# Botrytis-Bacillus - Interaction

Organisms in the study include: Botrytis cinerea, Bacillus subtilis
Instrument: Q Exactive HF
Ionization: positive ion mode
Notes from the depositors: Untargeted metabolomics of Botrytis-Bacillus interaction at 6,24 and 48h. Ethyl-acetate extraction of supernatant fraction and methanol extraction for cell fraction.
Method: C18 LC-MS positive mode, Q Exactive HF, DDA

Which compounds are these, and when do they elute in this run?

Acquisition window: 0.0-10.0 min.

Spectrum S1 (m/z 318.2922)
1. 60.0815 0.123 = C3H10N+
2. 61.8969 0.040
3. 89.9058 0.050
4. 220.0641 0.178
5. 282.3156 1.000 = C19H40N+
6. 318.2925 0.922 = precursor
Interpretation: Composition C19H41ClN+; not identified further. Likely class: Organonitrogen compounds. RT 5.38 min.

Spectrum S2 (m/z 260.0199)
1. 163.1408 0.040
2. 165.9783 0.335 = C7H4NS2+
3. 166.9863 0.421 = C7H5NS2+•
4. 224.2708 0.099
5. 260.0197 1.000 = precursor
Interpretation: Likely formula C13H9NOS2 ([M+H]+, ion C13H10NOS2+). RT 4.94 min.

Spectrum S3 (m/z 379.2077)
1. 63.9287 0.057
2. 72.0816 0.393 = C4H10N+
3. 86.0969 0.120 = C5H12N+
4. 92.8599 0.056
5. 114.0917 1.000 = C6H12NO+
6. 150.0925 0.057 = C9H12NO+
7. 157.1061 0.054
8. 216.1237 0.081 = C10H18NO4+
9. 217.1529 0.085
10. 259.1648 0.168
11. 295.1656 0.083 = C15H23N2O4+
Interpretation: Likely formula C16H30N2O8 ([M+H]+, ion C16H31N2O8+). Likely class: Carboxylic acids and derivatives. RT 1.52 min.

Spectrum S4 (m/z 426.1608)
1. 81.0339 0.069 = C5H5O+
2. 97.0289 0.136 = C5H5O2+
3. 99.0444 0.095 = C5H7O2+
4. 102.0552 0.123 = C4H8NO2+
5. 117.0551 0.081 = C5H9O3+
6. 130.0499 0.128 = C5H8NO3+
7. 200.0919 0.087 = C9H14NO4+
8. 224.2770 0.153
9. 228.0867 0.163 = C10H14NO5+
10. 242.2750 0.061
11. 246.0973 0.386 = C10H16NO6+
12. 274.0937 0.123 = C11H16NO7+
13. 302.0848 0.088
14. 334.9573 0.059
15. 342.1148 0.064
16. 372.1287 0.110 = C16H22NO9+
17. 390.1393 1.000 = C16H24NO10+
18. 408.1487 0.377
Interpretation: Composition C16H28NO12+; not identified further. RT 0.39 min.

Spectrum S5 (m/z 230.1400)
1. 56.9419 0.025
2. 82.0656 0.051 = C5H8N+
3. 124.0871 0.103 = C6H10N3+
4. 148.0871 0.144 = C8H10N3+
5. 176.1194 0.028 = C10H14N3+
6. 189.1150 0.041
7. 224.2782 0.053
8. 230.1400 1.000 = precursor
Interpretation: Composition C12H16N5+; not identified further. Likely class: Diazines. RT 8.24 min.

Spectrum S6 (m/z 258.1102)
1. 60.0815 0.047 = C3H10N+
2. 81.0340 0.046 = C5H5O+
3. 84.0449 0.091 = C4H6NO+
4. 86.0969 0.162 = C5H12N+
5. 97.0289 0.150 = C5H5O2+
6. 104.1074 1.000 = C5H14NO+
7. 112.0396 0.103 = C5H6NO2+
8. 125.0000 0.146 = C2H6O4P+
9. 143.0578 0.105
10. 164.1071 0.056
11. 184.0739 0.104 = C5H15NO4P+
12. 210.1124 0.043
13. 212.1281 0.191
14. 258.1071 0.071
Interpretation: Composition C8H21NO6P+; not identified further. Likely class: Glycerophospholipids. RT 0.33 min.

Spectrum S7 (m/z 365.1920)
1. 58.0656 0.097 = C3H8N+
2. 85.0288 0.098 = C4H5O2+
3. 86.0605 0.664 = C4H8NO+
4. 86.0969 0.615 = C5H12N+
5. 97.0286 0.049 = C5H5O2+
6. 128.1072 1.000 = C7H14NO+
7. 132.0653 0.044 = C5H10NO3+
8. 132.1020 0.236 = C6H14NO2+
9. 157.1344 0.055 = C8H17N2O+
10. 164.1067 0.066 = C10H14NO+
11. 188.0910 0.051
12. 199.1434 0.104
13. 203.1392 0.241 = C9H19N2O3+
14. 224.2622 0.085
15. 224.2858 0.075
16. 245.1503 0.320 = C11H21N2O4+
17. 281.1490 0.230
18. 337.3403 0.040
Interpretation: Likely formula C15H28N2O8 ([M+H]+, ion C15H29N2O8+). Likely class: Carboxylic acids and derivatives. RT 0.75 min.

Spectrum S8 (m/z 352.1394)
1. 184.0962 0.081
2. 188.0710 0.074 = C11H10NO2+
3. 224.2706 0.127
4. 234.0763 0.079 = C12H12NO4+
5. 274.1077 0.146 = C15H16NO4+
6. 283.2029 0.070
7. 303.1105 0.068
8. 334.1284 1.000 = C17H20NO6+
Interpretation: Best ion formula, uncertain: C17H22NO7+. RT 2.39 min.

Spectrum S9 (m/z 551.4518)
1. 55.0549 0.138 = C4H7+
2. 57.0706 0.644 = C4H9+
3. 69.0705 0.060 = C5H9+
4. 71.0862 0.338 = C5H11+
5. 73.0653 0.160 = C4H9O+
6. 74.0970 0.135
7. 83.0861 0.095 = C6H11+
8. 85.1018 0.214 = C6H13+
9. 89.0603 1.000
10. 97.1019 0.057 = C7H13+
11. 101.0969 0.214 = C6H13O+
12. 107.0711 0.043 = C4H11O3+
13. 133.0860 0.118
14. 145.1223 0.109 = C8H17O2+
15. 177.1116 0.050
16. 303.3299 0.087
17. 439.2061 0.055
18. 495.2642 0.047
Interpretation: Likely formula C30H62O8 ([M+H]+, ion C30H63O8+). Likely class: Organooxygen compounds. RT 6.35 min.
Possible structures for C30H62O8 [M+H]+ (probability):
  CCCCCCCCCCCCCCCCOCCOCCOCCOCCOCCOCCOCCO, p=0.30
  not listed, p=0.70
